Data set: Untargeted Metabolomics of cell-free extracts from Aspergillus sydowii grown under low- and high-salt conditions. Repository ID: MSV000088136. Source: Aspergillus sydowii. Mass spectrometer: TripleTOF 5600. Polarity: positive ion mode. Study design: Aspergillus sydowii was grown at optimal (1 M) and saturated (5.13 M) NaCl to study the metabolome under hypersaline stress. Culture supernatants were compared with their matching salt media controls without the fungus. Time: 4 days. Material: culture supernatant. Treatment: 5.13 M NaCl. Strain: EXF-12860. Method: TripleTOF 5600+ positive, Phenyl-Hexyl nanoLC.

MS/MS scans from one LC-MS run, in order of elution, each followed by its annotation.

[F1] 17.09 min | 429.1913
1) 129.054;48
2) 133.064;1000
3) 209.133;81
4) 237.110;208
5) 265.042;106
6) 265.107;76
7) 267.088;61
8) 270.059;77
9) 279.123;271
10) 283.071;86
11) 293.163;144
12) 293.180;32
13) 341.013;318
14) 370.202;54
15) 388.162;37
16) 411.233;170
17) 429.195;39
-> Ion formula C24H29O7+; adduct and structure open. Another ion of the same compound would help confirm this.
Peak formulas, by exact mass: 429.195 precursor | 279.123 C15H19O5+ (C9H10O2 lost) | 267.088 C13H15O6+ (C11H14O lost) | 265.107 C14H17O5+ (C10H12O2 lost) | 237.110 C13H17O4+ (C11H12O3 lost) | 209.133 C16H17+ | 133.064 C9H9O+ | 129.054 C6H9O3+

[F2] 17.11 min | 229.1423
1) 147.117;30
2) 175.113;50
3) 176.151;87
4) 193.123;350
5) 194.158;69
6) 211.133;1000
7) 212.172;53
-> Likely formula C12H20O4 ([M+H]+, ion C12H21O4+).
Peak formulas, by exact mass: 211.133 C12H19O3+ (H2O lost) | 193.123 C12H17O2+ (2 H2O lost) | 175.113 C12H15O+ (3 H2O lost)

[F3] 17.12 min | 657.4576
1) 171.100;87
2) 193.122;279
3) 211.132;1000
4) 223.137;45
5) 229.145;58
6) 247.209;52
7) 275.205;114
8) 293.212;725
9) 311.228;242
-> Ion formula C36H65O10+; adduct and structure open.
Peak formulas, by exact mass: 293.212 C18H29O3+ | 247.209 C17H27O+ | 229.145 C12H21O4+ | 211.132 C12H19O3+ | 193.122 C12H17O2+ | 171.100 C9H15O3+
